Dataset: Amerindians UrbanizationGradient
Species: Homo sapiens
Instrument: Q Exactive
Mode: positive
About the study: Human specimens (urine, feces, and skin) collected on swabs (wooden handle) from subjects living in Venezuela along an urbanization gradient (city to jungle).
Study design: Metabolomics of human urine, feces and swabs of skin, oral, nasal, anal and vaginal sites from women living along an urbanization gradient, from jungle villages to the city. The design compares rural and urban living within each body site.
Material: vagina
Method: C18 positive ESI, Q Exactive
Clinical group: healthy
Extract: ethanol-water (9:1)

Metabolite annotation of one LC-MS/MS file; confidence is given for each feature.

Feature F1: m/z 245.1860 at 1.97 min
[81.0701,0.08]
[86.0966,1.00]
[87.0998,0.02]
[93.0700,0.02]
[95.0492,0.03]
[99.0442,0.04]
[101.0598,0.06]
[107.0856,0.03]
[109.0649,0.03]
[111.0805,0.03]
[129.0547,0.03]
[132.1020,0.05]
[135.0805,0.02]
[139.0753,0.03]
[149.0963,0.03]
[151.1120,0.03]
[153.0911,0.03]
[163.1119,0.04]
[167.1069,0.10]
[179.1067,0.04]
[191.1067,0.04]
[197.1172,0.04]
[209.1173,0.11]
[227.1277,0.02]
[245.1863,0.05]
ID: Ion C12H25N2O3+, likely [M+H]+ of C12H24N2O3; structure open. Class: Carboxylic acids and derivatives.
Peaks: 245.1863 = C12H25N2O3+ precursor | 167.1069 = C10H15O2+ (C2H10N2O lost) | 163.1119 = C11H15O+ (CH10N2O2 lost) | 132.1020 = C6H14NO2+ (C6H11NO lost) | 101.0598 = C5H9O2+ (C7H16N2O lost) | 86.0966 = C5H12N+ (C7H13NO3 lost) | 81.0701 = C6H9+ (C6H16N2O3 lost)
Possible structures for C12H24N2O3 [M+H]+ (probability): Leucylleucine, CC(C)CC(N)C(=O)NC(CC(C)C)C(=O)O (8%) | H-Leu-Ile-OH, CCC(C)C(NC(=O)C(N)CC(C)C)C(=O)O (4%) | Isoleucylisoleucine, CCC(C)C(N)C(=O)NC(C(=O)O)C(C)CC (3%) | something else (85%)

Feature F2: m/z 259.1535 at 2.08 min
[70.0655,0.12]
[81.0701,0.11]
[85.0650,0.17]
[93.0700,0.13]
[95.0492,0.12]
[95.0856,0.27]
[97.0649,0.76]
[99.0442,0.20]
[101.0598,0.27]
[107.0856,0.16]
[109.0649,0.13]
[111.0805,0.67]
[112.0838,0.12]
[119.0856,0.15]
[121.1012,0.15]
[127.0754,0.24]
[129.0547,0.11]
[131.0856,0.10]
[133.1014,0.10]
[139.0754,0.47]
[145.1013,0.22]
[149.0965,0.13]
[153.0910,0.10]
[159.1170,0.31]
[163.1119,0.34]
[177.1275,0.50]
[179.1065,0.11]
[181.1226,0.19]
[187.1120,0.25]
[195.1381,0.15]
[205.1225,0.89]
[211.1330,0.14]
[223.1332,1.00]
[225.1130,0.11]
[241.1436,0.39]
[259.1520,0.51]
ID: No confident match or formula.

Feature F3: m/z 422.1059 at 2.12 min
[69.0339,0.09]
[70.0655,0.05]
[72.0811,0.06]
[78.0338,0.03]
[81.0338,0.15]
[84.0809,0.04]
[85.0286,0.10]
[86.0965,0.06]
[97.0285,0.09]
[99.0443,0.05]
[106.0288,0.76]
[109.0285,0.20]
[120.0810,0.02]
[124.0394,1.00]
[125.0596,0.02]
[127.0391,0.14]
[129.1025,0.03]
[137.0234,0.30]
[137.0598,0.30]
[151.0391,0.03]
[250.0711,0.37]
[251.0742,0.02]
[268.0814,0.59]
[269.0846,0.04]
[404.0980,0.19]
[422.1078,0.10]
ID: Ion C19H20NO10+, likely [M+H]+ of C19H19NO10; structure open.
Peaks: 422.1078 = C19H20NO10+ precursor | 404.0980 = C19H18NO9+ (H2O lost) | 268.0814 = C12H14NO6+ (C7H6O4 lost) | 250.0711 = C12H12NO5+ (C7H8O5 lost) | 137.0598 = C8H9O2+ | 137.0234 = C7H5O3+ | 127.0391 = C6H7O3+ | 124.0394 = C6H6NO2+ | 109.0285 = C6H5O2+ | 106.0288 = C6H4NO+ | 99.0443 = C5H7O2+ | 97.0285 = C5H5O2+ | 86.0965 = C5H12N+ | 85.0286 = C4H5O2+ | 81.0338 = C5H5O+ | 72.0811 = C4H10N+ | 70.0655 = C4H8N+ | 69.0339 = C4H5O+

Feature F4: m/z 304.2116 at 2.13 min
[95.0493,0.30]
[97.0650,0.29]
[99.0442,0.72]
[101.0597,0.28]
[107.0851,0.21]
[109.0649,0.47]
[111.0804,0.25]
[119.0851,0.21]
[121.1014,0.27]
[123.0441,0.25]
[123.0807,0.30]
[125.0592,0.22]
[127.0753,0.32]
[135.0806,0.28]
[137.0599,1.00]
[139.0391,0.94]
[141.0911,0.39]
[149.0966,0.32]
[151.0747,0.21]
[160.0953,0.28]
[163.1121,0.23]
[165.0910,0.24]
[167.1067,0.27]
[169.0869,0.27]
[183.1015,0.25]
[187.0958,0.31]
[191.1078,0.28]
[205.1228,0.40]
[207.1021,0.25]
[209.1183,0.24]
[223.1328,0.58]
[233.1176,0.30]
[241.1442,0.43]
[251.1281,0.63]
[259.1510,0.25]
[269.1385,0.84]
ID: Composition C15H30NO5+; not identified further. This ion alone may not settle the call.
Peaks: 241.1442 = C13H21O4+ (C2H9NO lost) | 223.1328 = C13H19O3+ (C2H11NO2 lost) | 209.1183 = C12H17O3+ (C3H13NO2 lost) | 205.1228 = C13H17O2+ (C2H13NO3 lost) | 191.1078 = C12H15O2+ (C3H15NO3 lost) | 187.0958 = C9H15O4+ (C6H15NO lost) | 167.1067 = C10H15O2+ (C5H15NO3 lost) | 165.0910 = C10H13O2+ (C5H17NO3 lost) | 163.1121 = C11H15O+ (C4H15NO4 lost) | 151.0747 = C9H11O2+ (C6H19NO3 lost) | 149.0966 = C10H13O+ (C5H17NO4 lost) | 141.0911 = C8H13O2+ (C7H17NO3 lost) | 139.0391 = C7H7O3+ (C8H23NO2 lost) | 137.0599 = C8H9O2+ (C7H21NO3 lost) | 135.0806 = C9H11O+ (C6H19NO4 lost) | 127.0753 = C7H11O2+ (C8H19NO3 lost) | 125.0592 = C7H9O2+ (C8H21NO3 lost) | 123.0441 = C7H7O2+ (C8H23NO3 lost) | 119.0851 = C9H11+ (C6H19NO5 lost) | 111.0804 = C7H11O+ (C8H19NO4 lost) | 109.0649 = C7H9O+ (C8H21NO4 lost) | 107.0851 = C8H11+ (C7H19NO5 lost) | 101.0597 = C5H9O2+ | 99.0442 = C5H7O2+ | 97.0650 = C6H9O+ | 95.0493 = C6H7O+

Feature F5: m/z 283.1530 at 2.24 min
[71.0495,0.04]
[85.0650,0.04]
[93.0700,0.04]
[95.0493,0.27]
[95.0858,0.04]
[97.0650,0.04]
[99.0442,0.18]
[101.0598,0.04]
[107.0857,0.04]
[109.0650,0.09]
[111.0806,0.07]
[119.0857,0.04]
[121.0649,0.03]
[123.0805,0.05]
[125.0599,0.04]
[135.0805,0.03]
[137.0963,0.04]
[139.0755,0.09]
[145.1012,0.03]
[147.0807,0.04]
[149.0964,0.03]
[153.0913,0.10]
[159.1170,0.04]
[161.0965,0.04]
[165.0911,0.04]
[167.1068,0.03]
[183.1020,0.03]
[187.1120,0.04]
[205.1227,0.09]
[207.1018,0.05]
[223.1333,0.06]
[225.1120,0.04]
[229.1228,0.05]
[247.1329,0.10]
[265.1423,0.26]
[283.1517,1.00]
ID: Not annotated.

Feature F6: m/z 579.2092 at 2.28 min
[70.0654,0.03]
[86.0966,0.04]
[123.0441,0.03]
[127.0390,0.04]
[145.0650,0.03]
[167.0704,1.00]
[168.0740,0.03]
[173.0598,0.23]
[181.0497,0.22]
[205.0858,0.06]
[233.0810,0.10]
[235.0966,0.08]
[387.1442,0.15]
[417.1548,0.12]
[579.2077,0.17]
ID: Composition C28H35O13+; not identified further. Class: Lignan glycosides.
Peaks: 579.2077 = C28H35O13+ precursor | 417.1548 = C22H25O8+ (C6H10O5 lost) | 387.1442 = C21H23O7+ (C7H12O6 lost) | 235.0966 = C13H15O4+ | 233.0810 = C13H13O4+ | 205.0858 = C12H13O3+ | 181.0497 = C9H9O4+ | 173.0598 = C11H9O2+ | 167.0704 = C9H11O3+
Possible structures for C28H36O14 [M+H-H2O]+ (probability): COc1cc(C2OCC3(OC4OC(CO)C(O)C(O)C4O)C(c4cc(OC)c(O)c(OC)c4)OCC23)cc(OC)c1O (15%) | something else (85%)

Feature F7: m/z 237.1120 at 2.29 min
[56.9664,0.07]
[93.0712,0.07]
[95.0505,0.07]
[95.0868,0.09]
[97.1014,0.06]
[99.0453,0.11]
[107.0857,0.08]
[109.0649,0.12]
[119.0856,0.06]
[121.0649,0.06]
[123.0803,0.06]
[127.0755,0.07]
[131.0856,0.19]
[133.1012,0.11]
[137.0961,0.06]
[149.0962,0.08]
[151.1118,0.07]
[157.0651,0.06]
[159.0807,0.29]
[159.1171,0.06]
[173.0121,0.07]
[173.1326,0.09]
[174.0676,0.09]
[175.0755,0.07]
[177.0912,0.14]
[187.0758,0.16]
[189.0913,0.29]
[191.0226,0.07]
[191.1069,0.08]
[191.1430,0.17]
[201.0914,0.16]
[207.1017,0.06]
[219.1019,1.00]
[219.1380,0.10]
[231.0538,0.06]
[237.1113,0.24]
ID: Composition C13H17O4+; not identified further.
Peaks: 237.1113 = C13H17O4+ precursor | 219.1019 = C13H15O3+ (H2O lost) | 207.1017 = C12H15O3+ (CH2O lost) | 201.0914 = C13H13O2+ (2 H2O lost) | 191.1069 = C12H15O2+ (CH2O2 lost) | 189.0913 = C12H13O2+ (CH4O2 lost) | 187.0758 = C12H11O2+ (CH6O2 lost) | 177.0912 = C11H13O2+ (C2H4O2 lost) | 175.0755 = C11H11O2+ (C2H6O2 lost) | 159.1171 = C12H15+ (CH2O4 lost) | 159.0807 = C11H11O+ (C2H6O3 lost) | 157.0651 = C11H9O+ (C2H8O3 lost) | 151.1118 = C10H15O+ (C3H2O3 lost) | 149.0962 = C10H13O+ (C3H4O3 lost) | 137.0961 = C9H13O+ (C4H4O3 lost) | 131.0856 = C10H11+ (C3H6O4 lost) | 127.0755 = C7H11O2+ (C6H6O2 lost) | 121.0649 = C8H9O+ (C5H8O3 lost) | 119.0856 = C9H11+ (C4H6O4 lost) | 109.0649 = C7H9O+ (C6H8O3 lost) | 107.0857 = C8H11+ (C5H6O4 lost) | 97.1014 = C7H13+ (C6H4O4 lost)

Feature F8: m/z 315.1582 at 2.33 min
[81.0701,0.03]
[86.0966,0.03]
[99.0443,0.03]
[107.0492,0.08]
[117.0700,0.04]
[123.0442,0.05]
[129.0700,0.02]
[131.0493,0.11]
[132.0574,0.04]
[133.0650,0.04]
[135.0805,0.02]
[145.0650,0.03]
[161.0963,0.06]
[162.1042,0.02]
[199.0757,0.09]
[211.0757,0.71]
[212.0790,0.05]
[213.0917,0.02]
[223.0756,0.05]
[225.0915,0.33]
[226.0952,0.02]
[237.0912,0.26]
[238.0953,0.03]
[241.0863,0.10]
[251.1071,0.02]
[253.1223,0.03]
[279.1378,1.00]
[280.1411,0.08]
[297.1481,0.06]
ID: Composition C19H23O4+; not identified further.
Peaks: 297.1481 = C19H21O3+ (H2O lost) | 279.1378 = C19H19O2+ (2 H2O lost) | 241.0863 = C15H13O3+ (C4H10O lost) | 237.0912 = C16H13O2+ (C3H10O2 lost) | 225.0915 = C15H13O2+ (C4H10O2 lost) | 211.0757 = C14H11O2+ (C5H12O2 lost) | 199.0757 = C13H11O2+ (C6H12O2 lost) | 161.0963 = C11H13O+ (C8H10O3 lost) | 133.0650 = C9H9O+ (C10H14O3 lost) | 131.0493 = C9H7O+ (C10H16O3 lost) | 123.0442 = C7H7O2+ (C12H16O2 lost) | 107.0492 = C7H7O+

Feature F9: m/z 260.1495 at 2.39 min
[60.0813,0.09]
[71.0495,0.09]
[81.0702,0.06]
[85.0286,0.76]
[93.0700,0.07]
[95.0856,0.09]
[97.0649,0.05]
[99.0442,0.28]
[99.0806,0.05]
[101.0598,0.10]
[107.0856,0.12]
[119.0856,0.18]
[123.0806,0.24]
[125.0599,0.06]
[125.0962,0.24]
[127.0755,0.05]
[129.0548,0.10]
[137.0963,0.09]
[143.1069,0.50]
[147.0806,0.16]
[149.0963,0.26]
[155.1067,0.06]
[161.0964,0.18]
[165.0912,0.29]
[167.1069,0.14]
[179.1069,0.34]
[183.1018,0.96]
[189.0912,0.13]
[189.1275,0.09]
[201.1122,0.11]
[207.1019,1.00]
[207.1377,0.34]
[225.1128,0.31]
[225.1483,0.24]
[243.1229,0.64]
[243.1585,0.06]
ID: Level 3: CAR 5:1;O | C12H21NO5 | [M+H]+.
Peaks: 243.1229 = C12H19O5+ (NH3 lost) | 225.1128 = C12H17O4+ (H2O + NH3 lost) | 207.1019 = C12H15O3+ (2 H2O + NH3 lost) | 201.1122 = C10H17O4+ (C2H5NO lost) | 189.0912 = C12H13O2+ (H9NO3 lost) | 183.1018 = C10H15O3+ (C2H7NO2 lost) | 179.1069 = C11H15O2+ (CH7NO3 lost) | 167.1069 = C10H15O2+ (C2H7NO3 lost) | 165.0912 = C10H13O2+ (C2H9NO3 lost) | 161.0964 = C11H13O+ (CH9NO4 lost) | 155.1067 = C9H15O2+ (C3H7NO3 lost) | 149.0963 = C10H13O+ (C2H9NO4 lost) | 147.0806 = C10H11O+ (C2H11NO4 lost) | 143.1069 = C8H15O2+ (C4H7NO3 lost) | 137.0963 = C9H13O+ (C3H9NO4 lost) | 129.0548 = C6H9O3+ (C6H13NO2 lost) | 127.0755 = C7H11O2+ (C5H11NO3 lost) | 125.0599 = C7H9O2+ (C5H13NO3 lost) | 119.0856 = C9H11+ (C3H11NO5 lost) | 107.0856 = C8H11+ (C4H11NO5 lost) | 101.0598 = C5H9O2+ (C7H13NO3 lost) | 99.0806 = C6H11O+ (C6H11NO4 lost) | 99.0442 = C5H7O2+ (C7H15NO3 lost) | 97.0649 = C6H9O+ (C6H13NO4 lost) | 95.0856 = C7H11+ (C5H11NO5 lost) | 93.0700 = C7H9+ (C5H13NO5 lost) | 85.0286 = C4H5O2+ (C8H17NO3 lost) | 81.0702 = C6H9+ (C6H13NO5 lost) | 71.0495 = C4H7O+ (C8H15NO4 lost) | 60.0813 = C3H10N+

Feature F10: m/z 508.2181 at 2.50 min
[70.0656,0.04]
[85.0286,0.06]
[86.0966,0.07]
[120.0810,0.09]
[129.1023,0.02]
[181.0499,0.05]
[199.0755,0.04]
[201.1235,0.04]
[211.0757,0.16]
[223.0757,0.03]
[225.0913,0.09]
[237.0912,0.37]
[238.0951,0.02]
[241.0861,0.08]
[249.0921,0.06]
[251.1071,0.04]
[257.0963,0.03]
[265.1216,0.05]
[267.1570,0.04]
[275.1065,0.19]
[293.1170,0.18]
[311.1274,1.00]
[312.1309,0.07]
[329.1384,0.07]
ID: Ion C25H34NO10+, likely [M+NH4]+ of C25H30O10; structure open.
Peaks: 329.1384 = C19H21O5+ (C6H13NO5 lost) | 311.1274 = C19H19O4+ (C6H15NO6 lost) | 275.1065 = C19H15O2+ | 265.1216 = C18H17O2+ | 249.0921 = C17H13O2+ | 241.0861 = C15H13O3+ | 237.0912 = C16H13O2+ | 225.0913 = C15H13O2+ | 211.0757 = C14H11O2+ | 181.0499 = C9H9O4+ | 85.0286 = C4H5O2+

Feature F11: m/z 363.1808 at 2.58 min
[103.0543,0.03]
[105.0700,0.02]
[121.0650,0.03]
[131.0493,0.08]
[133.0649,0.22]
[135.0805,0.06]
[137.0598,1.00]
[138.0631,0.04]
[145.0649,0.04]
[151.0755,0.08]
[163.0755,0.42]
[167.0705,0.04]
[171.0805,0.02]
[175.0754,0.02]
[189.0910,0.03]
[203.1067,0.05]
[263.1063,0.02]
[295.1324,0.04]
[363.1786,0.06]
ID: Level 3: C20H26O6 | [M+H]+ | Secoisolariciresinol or isomer | c1(O)ccc(CC(CO)C(CO)Cc2ccc(O)c(OC)c2)cc1OC.
Peaks: 363.1786 = C20H27O6+ precursor | 203.1067 = C13H15O2+ (C7H12O4 lost) | 189.0910 = C12H13O2+ (C8H14O4 lost) | 175.0754 = C11H11O2+ (C9H16O4 lost) | 171.0805 = C12H11O+ (C8H16O5 lost) | 163.0755 = C10H11O2+ | 151.0755 = C9H11O2+ | 145.0649 = C10H9O+ | 137.0598 = C8H9O2+ | 135.0805 = C9H11O+ | 133.0649 = C9H9O+ | 131.0493 = C9H7O+ | 105.0700 = C8H9+ | 103.0543 = C8H7+

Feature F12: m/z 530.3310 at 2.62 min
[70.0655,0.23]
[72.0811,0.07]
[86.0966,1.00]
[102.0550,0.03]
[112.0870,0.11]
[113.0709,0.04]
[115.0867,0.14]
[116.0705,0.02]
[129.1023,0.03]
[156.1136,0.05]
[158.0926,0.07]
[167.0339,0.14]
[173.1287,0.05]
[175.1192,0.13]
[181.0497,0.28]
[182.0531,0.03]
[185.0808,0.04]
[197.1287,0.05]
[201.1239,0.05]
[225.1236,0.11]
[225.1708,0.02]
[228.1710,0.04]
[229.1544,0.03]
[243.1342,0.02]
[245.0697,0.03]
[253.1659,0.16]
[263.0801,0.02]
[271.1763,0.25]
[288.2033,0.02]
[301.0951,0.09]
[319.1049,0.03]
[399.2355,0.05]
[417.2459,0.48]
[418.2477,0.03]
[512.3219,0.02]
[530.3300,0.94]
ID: Ion C23H44N7O7+, likely [M+H]+ of C23H43N7O7; structure open.
Peaks: 530.3300 = C23H44N7O7+ precursor | 417.2459 = C17H33N6O6+ (C6H11NO lost) | 399.2355 = C17H31N6O5+ (C6H13NO2 lost) | 271.1763 = C12H23N4O3+ | 228.1710 = C11H22N3O2+ | 225.1236 = C11H17N2O3+ | 201.1239 = C9H17N2O3+ | 197.1287 = C10H17N2O2+ | 185.0808 = C9H13O4+ | 181.0497 = C9H9O4+ | 175.1192 = C6H15N4O2+ | 173.1287 = C8H17N2O2+ | 167.0339 = C8H7O4+ | 158.0926 = C6H12N3O2+ | 156.1136 = C7H14N3O+ | 115.0867 = C5H11N2O+ | 113.0709 = C5H9N2O+ | 112.0870 = C5H10N3+ | 86.0966 = C5H12N+ | 72.0811 = C4H10N+ | 70.0655 = C4H8N+

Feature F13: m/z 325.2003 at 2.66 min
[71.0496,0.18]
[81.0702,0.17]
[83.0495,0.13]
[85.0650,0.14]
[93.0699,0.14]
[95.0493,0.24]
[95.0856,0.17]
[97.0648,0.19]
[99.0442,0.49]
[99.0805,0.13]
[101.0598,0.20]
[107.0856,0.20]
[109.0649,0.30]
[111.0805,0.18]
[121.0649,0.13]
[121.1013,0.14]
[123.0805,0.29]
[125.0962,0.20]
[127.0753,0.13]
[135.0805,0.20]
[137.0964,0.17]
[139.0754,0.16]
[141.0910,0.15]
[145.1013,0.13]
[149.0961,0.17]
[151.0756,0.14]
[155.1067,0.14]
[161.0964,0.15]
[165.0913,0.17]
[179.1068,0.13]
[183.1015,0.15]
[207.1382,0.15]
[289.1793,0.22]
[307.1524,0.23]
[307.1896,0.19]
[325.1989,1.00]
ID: No annotation.

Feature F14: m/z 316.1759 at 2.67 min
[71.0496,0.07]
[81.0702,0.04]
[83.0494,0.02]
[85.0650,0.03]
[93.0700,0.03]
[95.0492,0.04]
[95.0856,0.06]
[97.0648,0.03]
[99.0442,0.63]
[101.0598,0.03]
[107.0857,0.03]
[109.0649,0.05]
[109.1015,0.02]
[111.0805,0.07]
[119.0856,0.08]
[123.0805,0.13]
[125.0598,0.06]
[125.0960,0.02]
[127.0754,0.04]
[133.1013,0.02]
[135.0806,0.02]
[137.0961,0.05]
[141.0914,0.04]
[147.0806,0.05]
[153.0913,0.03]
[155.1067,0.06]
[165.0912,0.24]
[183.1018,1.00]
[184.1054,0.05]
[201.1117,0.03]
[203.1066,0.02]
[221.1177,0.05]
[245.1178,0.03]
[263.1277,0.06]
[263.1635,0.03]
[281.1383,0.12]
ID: Composition C15H26NO6+; not identified further.
Peaks: 281.1383 = C15H21O5+ (H2O + NH3 lost) | 263.1277 = C15H19O4+ (2 H2O + NH3 lost) | 221.1177 = C13H17O3+ (C2H9NO3 lost) | 183.1018 = C10H15O3+ (C5H11NO3 lost) | 165.0912 = C10H13O2+ (C5H13NO4 lost) | 155.1067 = C9H15O2+ (C6H11NO4 lost) | 147.0806 = C10H11O+ (C5H15NO5 lost) | 137.0961 = C9H13O+ (C6H13NO5 lost) | 125.0598 = C7H9O2+ (C8H17NO4 lost) | 119.0856 = C9H11+ (C6H15NO6 lost) | 111.0805 = C7H11O+ | 109.0649 = C7H9O+ | 99.0442 = C5H7O2+ | 95.0856 = C7H11+ | 95.0492 = C6H7O+ | 71.0496 = C4H7O+

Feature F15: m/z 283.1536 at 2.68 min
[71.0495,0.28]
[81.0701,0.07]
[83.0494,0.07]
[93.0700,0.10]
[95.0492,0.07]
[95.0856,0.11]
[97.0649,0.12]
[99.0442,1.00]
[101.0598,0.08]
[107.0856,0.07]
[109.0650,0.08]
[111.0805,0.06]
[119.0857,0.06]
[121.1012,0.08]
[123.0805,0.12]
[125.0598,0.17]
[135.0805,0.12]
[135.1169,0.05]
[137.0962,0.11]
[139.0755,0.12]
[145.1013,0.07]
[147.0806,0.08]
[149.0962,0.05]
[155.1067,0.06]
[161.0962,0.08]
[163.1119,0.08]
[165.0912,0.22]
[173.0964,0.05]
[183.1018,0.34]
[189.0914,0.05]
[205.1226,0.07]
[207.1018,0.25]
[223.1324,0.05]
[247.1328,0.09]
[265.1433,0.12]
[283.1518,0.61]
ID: No annotation.

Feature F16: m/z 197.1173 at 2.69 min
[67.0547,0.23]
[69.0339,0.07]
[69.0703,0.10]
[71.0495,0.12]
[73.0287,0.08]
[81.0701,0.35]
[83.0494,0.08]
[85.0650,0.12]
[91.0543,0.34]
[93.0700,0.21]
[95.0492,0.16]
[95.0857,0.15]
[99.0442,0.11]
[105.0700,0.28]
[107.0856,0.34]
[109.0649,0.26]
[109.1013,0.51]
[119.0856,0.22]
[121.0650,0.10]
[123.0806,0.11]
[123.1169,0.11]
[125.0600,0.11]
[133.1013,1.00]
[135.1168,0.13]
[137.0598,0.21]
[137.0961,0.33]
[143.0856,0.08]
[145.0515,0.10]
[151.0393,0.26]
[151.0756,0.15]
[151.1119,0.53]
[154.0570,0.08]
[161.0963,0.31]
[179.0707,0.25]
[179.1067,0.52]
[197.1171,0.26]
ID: Composition C11H17O3+; not identified further.
Peaks: 197.1171 = C11H17O3+ precursor | 179.1067 = C11H15O2+ (H2O lost) | 161.0963 = C11H13O+ (2 H2O lost) | 151.1119 = C10H15O+ (CH2O2 lost) | 151.0756 = C9H11O2+ (C2H6O lost) | 143.0856 = C11H11+ (3 H2O lost) | 137.0961 = C9H13O+ (C2H4O2 lost) | 137.0598 = C8H9O2+ (C3H8O lost) | 135.1168 = C10H15+ (CH2O3 lost) | 125.0600 = C7H9O2+ (C4H8O lost) | 123.1169 = C9H15+ (C2H2O3 lost) | 121.0650 = C8H9O+ (C3H8O2 lost) | 119.0856 = C9H11+ (C2H6O3 lost) | 109.1013 = C8H13+ (C3H4O3 lost) | 109.0649 = C7H9O+ (C4H8O2 lost) | 107.0856 = C8H11+ (C3H6O3 lost) | 105.0700 = C8H9+ (C3H8O3 lost) | 99.0442 = C5H7O2+ (C6H10O lost) | 95.0857 = C7H11+ (C4H6O3 lost) | 95.0492 = C6H7O+ (C5H10O2 lost) | 93.0700 = C7H9+ (C4H8O3 lost) | 91.0543 = C7H7+ (C4H10O3 lost) | 85.0650 = C5H9O+ (C6H8O2 lost) | 83.0494 = C5H7O+ (C6H10O2 lost) | 81.0701 = C6H9+ (C5H8O3 lost) | 73.0287 = C3H5O2+ (C8H12O lost) | 71.0495 = C4H7O+ (C7H10O2 lost) | 69.0703 = C5H9+ (C6H8O3 lost) | 69.0339 = C4H5O+ (C7H12O2 lost) | 67.0547 = C5H7+ (C6H10O3 lost)
Possible structures for C11H16O3 [M+H]+ (probability): Loliolide, CC1(C)CC(O)CC2(C)OC(=O)C=C12 (16%) | 1-oxacyclododec-9-ene-2,12-dione, O=C1CC=CCCCCCCC(=O)O1 (4%) | something else (80%)

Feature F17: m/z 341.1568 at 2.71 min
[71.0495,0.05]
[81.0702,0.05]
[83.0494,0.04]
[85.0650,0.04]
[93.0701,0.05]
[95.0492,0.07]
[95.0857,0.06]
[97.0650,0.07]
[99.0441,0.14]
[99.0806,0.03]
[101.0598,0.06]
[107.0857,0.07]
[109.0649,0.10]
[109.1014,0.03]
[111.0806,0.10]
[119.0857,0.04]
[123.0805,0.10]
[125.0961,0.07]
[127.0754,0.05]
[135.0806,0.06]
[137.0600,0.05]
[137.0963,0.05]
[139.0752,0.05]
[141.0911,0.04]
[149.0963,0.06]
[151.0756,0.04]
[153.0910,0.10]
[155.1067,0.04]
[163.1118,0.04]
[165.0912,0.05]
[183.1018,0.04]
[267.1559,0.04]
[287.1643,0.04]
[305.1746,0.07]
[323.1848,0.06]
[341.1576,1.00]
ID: Ion C15H26NaO7+, likely [M+Na]+ of C15H26O7; structure open. This ion alone may not settle the call.
Peaks: 341.1576 = C15H26NaO7+ precursor | 267.1559 = C13H24NaO4+ (C2H2O3 lost) | 183.1018 = C10H15O3+ (C5H11NaO4 lost) | 165.0912 = C10H13O2+ (C5H13NaO5 lost) | 163.1118 = C11H15O+ (C4H11NaO6 lost) | 155.1067 = C9H15O2+ (C6H11NaO5 lost) | 153.0910 = C9H13O2+ (C6H13NaO5 lost) | 151.0756 = C9H11O2+ (C6H15NaO5 lost) | 149.0963 = C10H13O+ (C5H13NaO6 lost) | 141.0911 = C8H13O2+ | 139.0752 = C8H11O2+ | 137.0963 = C9H13O+ | 137.0600 = C8H9O2+ | 135.0806 = C9H11O+ | 127.0754 = C7H11O2+ | 119.0857 = C9H11+ | 111.0806 = C7H11O+ | 109.1014 = C8H13+ | 109.0649 = C7H9O+ | 107.0857 = C8H11+ | 101.0598 = C5H9O2+ | 99.0806 = C6H11O+ | 99.0441 = C5H7O2+ | 97.0650 = C6H9O+ | 95.0857 = C7H11+ | 95.0492 = C6H7O+ | 93.0701 = C7H9+ | 85.0650 = C5H9O+ | 83.0494 = C5H7O+ | 81.0702 = C6H9+ | 71.0495 = C4H7O+

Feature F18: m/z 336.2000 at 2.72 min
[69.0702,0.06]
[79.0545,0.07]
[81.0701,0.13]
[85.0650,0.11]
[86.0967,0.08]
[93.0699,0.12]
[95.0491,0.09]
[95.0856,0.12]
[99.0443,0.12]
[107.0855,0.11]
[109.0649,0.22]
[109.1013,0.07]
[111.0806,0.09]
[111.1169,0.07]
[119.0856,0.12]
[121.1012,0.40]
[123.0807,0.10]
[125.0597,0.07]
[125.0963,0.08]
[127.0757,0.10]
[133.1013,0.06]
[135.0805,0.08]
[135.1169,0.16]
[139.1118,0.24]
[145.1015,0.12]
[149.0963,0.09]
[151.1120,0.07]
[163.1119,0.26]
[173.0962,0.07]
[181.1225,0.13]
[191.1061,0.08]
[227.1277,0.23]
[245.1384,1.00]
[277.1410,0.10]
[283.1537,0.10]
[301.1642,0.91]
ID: Ion C15H30NO7+, likely [M+NH4]+ of C15H26O7; structure open.
Peaks: 301.1642 = C15H25O6+ (H2O + NH3 lost) | 283.1537 = C15H23O5+ (2 H2O + NH3 lost) | 245.1384 = C12H21O5+ (C3H9NO2 lost) | 227.1277 = C12H19O4+ (C3H11NO3 lost) | 191.1061 = C12H15O2+ (C3H15NO5 lost) | 181.1225 = C11H17O2+ (C4H13NO5 lost) | 173.0962 = C12H13O+ (C3H17NO6 lost) | 163.1119 = C11H15O+ (C4H15NO6 lost) | 151.1120 = C10H15O+ (C5H15NO6 lost) | 149.0963 = C10H13O+ (C5H17NO6 lost) | 145.1015 = C11H13+ (C4H17NO7 lost) | 139.1118 = C9H15O+ (C6H15NO6 lost) | 135.1169 = C10H15+ | 135.0805 = C9H11O+ | 127.0757 = C7H11O2+ | 125.0597 = C7H9O2+ | 119.0856 = C9H11+ | 111.1169 = C8H15+ | 111.0806 = C7H11O+ | 109.1013 = C8H13+ | 109.0649 = C7H9O+ | 107.0855 = C8H11+ | 99.0443 = C5H7O2+ | 95.0856 = C7H11+ | 95.0491 = C6H7O+ | 93.0699 = C7H9+ | 85.0650 = C5H9O+ | 81.0701 = C6H9+ | 79.0545 = C6H7+ | 69.0702 = C5H9+
